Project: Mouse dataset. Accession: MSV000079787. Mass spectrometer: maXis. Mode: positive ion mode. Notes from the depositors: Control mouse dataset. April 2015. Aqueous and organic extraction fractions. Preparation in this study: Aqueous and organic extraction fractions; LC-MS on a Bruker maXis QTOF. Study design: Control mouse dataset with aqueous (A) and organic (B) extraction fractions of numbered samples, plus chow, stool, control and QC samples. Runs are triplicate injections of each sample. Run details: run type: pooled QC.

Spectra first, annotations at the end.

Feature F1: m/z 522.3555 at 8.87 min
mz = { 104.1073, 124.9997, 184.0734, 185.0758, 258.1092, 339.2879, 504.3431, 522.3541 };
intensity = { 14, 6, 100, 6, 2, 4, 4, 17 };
assignment = ["C5H14NO+", "C2H6O4P+", "", "", "", "", "", "C26H53NO7P+ precursor"]
Feature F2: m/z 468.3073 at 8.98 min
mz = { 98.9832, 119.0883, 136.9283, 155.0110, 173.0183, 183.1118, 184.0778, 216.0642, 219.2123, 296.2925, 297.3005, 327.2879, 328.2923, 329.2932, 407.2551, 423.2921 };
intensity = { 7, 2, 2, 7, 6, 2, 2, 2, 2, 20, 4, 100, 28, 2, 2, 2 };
assignment = ["H4O4P+", "", "", "C3H8O5P+", "", "", "", "", "", "C19H38NO+", "", "C20H39O3+", "", "", "", ""]
Feature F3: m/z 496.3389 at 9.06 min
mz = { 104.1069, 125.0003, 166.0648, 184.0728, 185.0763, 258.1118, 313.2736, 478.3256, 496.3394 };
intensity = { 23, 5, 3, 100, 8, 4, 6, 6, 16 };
assignment = ["C5H14NO+", "C2H6O4P+", "", "", "", "", "C19H37O3+", "C24H49NO6P+ (H2O lost)", "C24H51NO7P+ precursor"]
Feature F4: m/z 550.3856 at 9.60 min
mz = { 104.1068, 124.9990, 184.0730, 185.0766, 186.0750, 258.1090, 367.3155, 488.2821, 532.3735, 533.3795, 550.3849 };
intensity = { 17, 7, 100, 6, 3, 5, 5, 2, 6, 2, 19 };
assignment = ["C5H14NO+", "C2H6O4P+", "", "", "", "C8H21NO6P+", "", "", "C28H55NO6P+ (H2O lost)", "", ""]
Feature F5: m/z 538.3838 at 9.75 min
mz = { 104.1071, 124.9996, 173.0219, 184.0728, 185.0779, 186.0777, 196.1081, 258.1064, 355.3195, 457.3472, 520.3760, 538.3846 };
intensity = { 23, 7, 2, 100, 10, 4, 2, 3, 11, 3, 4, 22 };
assignment = ["C5H14NO+", "C2H6O4P+", "", "", "", "", "", "", "C22H43O3+", "", "", "C27H57NO7P+ precursor"]
Feature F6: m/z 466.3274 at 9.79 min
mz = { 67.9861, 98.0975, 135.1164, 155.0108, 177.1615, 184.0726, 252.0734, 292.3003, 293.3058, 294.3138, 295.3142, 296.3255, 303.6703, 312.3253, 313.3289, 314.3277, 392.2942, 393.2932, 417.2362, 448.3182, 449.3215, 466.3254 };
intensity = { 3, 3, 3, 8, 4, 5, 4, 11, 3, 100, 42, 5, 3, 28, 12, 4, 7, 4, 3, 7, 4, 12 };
assignment = ["", "", "", "C3H8O5P+", "", "", "", "C20H38N+", "", "C20H40N+", "", "", "", "C20H42NO+", "", "", "", "", "", "C23H47NO5P+ (H2O lost)", "", "C23H49NO6P+ precursor"]
Feature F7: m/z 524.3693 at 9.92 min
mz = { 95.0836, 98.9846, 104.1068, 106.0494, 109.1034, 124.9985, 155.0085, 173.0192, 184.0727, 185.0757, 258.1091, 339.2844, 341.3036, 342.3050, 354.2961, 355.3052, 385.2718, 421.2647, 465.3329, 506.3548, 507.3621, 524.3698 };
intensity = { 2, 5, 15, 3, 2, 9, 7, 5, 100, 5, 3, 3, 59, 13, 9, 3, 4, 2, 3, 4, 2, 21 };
assignment = ["", "H4O4P+", "C5H14NO+", "", "", "C2H6O4P+", "", "C3H10O6P+", "", "", "", "", "C21H41O3+", "", "", "", "", "", "", "", "", "C26H55NO7P+ precursor"]
Feature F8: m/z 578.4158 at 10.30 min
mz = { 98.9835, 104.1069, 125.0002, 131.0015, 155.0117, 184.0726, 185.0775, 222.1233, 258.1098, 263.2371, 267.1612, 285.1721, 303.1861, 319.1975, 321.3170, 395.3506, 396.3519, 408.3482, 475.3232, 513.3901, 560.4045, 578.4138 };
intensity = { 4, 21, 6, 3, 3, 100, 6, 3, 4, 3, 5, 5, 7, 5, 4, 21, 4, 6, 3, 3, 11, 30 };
assignment = ["H4O4P+", "C5H14NO+", "C2H6O4P+", "", "", "", "", "", "", "", "", "", "", "", "", "C25H47O3+", "", "C25H46NO3+", "", "", "C30H59NO6P+ (H2O lost)", "C30H61NO7P+ precursor"]
Feature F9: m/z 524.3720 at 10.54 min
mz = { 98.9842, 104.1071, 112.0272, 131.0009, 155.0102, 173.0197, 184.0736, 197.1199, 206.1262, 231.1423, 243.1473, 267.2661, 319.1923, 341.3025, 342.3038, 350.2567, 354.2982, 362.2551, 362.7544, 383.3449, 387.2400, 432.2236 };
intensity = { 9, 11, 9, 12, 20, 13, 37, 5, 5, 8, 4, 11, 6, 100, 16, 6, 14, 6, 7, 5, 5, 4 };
assignment = ["H4O4P+", "C5H14NO+", "", "", "C3H8O5P+", "C3H10O6P+", "", "", "", "", "", "C18H35O+", "", "C21H41O3+", "", "", "C21H40NO3+", "", "", "", "", ""]
Feature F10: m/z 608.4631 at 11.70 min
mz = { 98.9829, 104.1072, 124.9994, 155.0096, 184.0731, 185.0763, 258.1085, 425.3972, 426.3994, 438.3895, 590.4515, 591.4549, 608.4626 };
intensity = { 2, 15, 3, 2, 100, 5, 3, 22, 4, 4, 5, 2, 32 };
assignment = ["", "C5H14NO+", "", "", "", "", "", "C27H53O3+", "", "", "C32H65NO6P+ (H2O lost)", "", "C32H67NO7P+ precursor"]
Feature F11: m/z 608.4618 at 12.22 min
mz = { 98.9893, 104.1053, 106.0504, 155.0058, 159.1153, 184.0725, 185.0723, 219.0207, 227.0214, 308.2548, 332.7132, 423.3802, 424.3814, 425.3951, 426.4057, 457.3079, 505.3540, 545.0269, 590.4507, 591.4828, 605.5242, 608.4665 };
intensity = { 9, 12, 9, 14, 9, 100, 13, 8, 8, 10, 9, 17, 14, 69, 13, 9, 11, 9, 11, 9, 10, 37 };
assignment = ["", "", "C3H8NO3+", "", "C12H15+", "", "", "", "", "", "", "C27H51O3+", "", "C27H53O3+", "", "", "", "", "C32H65NO6P+ (H2O lost)", "", "", "C32H67NO7P+ precursor"]
Feature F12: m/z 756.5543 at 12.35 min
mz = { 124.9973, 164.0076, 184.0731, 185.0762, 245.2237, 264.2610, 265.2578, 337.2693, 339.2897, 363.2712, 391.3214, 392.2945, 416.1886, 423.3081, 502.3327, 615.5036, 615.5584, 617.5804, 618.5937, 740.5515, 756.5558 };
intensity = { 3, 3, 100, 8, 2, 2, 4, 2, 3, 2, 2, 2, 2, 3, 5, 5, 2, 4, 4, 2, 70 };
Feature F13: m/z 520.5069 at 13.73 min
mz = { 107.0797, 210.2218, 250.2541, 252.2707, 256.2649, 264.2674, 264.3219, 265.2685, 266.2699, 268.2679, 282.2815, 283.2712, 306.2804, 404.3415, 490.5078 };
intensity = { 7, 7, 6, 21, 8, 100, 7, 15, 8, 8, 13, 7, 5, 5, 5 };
assignment = ["", "C14H28N+", "", "", "", "C18H34N+", "", "", "", "", "", "", "C20H36NO+", "", ""]
Feature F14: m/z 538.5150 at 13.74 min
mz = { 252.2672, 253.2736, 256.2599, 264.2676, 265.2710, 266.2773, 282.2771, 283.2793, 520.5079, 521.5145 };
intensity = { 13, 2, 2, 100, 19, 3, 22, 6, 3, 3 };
assignment = ["C17H34N+", "", "", "C18H34N+", "", "", "C18H36NO+", "", "", ""]
Feature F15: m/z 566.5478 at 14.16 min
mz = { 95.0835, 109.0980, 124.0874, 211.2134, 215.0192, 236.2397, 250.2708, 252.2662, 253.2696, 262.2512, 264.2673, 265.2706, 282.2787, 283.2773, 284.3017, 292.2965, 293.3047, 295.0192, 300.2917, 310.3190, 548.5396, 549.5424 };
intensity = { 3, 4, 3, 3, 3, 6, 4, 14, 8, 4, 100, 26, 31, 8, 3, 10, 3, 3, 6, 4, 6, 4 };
assignment = ["", "", "", "", "", "", "", "C17H34N+", "", "", "C18H34N+", "", "C18H36NO+", "", "", "", "", "", "", "", "C36H70NO2+ (H2O lost)", ""]
Feature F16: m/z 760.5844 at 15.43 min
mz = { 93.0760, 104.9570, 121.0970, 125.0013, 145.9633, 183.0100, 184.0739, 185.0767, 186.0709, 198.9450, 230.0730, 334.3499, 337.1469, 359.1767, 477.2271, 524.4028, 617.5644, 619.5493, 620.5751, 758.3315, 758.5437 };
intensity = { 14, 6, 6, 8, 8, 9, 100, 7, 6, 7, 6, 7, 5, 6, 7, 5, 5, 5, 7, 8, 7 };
assignment = ["", "", "", "", "C3HNO4P+", "", "", "", "", "", "", "", "", "", "", "C27H59NO6P+", "", "", "C36H79NO4P+", "", ""]
Feature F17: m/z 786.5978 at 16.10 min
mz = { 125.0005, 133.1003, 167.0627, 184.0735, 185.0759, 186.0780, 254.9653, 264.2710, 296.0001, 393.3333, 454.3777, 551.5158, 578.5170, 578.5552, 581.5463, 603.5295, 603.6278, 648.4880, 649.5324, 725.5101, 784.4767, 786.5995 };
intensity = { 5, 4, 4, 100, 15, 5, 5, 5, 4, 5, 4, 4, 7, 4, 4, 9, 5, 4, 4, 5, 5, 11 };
assignment = ["C2H6O4P+", "", "", "", "", "", "", "", "", "C25H45O3+", "", "", "", "", "C37H73O4+", "C39H71O4+", "", "", "", "", "", "C44H85NO8P+ precursor"]

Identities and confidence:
F1 (522.3555): LPC 18:1, C26H52NO7P, [M+H]+; lysophosphatidylcholine by its class-specific fragments.
F2 (468.3073): Lipid: LPE 17:0 (C22H46NO7P, [M+H]+).
F3 (496.3389): Lipid: LPC 16:0 (C24H50NO7P, [M+H]+).
F4 (550.3856): lysophosphatidylcholine; LPC 20:1; C28H56NO7P; [M+H]+.
F5 (538.3838): Lipid: LPC 19:0 (C27H56NO7P, [M+H]+). Branching and the place of the chain on the backbone are not determined.
F6 (466.3274): Ion C23H49NO6P+, likely [M+H]+ of C23H48NO6P; structure open. Likely class: Glycerophospholipids. (p = 0.94).
Possible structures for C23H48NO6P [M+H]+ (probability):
- CCCCCCCCC=CCCCCCCCCNCCOP(=O)(O)OCC(O)CO (in silico): 9%
- something else: 91%
F7 (524.3693): Lipid: LPC 18:0 (C26H54NO7P, [M+H]+).
F8 (578.4158): Lipid: LPC 22:1 (C30H60NO7P, [M+H]+).
F9 (524.3720): lysophosphatidylcholine; LPC 18:0; C26H54NO7P; [M+H]+. The spectrum gives chain length, not branching or attachment site.
F10 (608.4631): Level 3: LPC 24:0 | C32H66NO7P | [M+H]+. Branching and the place of the chain on the backbone are not determined.
F11 (608.4618): [M+H]+ of LPC 24:0, C32H66NO7P (rule-based lipid annotation).
F12 (756.5543): [M+H]+ of PC 34:3, C42H78NO8P (rule-based lipid annotation).
F13 (520.5069): Level 3: Cer 18:1;O2/16:0 | C34H67NO3 | [M+H-H2O]+. Double-bond positions are not determined.
F14 (538.5150): Fragments are those of a ceramide. Mass fits Cer 18:1;O2/16:0, C34H67NO3, as [M+H]+. Double-bond positions are not determined.
F15 (566.5478): [M+H]+ of Cer 18:1;O2/18:0, C36H71NO3 (rule-based lipid annotation). Double-bond positions are not determined.
F16 (760.5844): phosphatidylcholine; PC 34:1; C42H82NO8P; [M+H]+. Only the total of carbons and double bonds is known.
F17 (786.5978): Lipid: PC 36:2 (C44H84NO8P, [M+H]+).
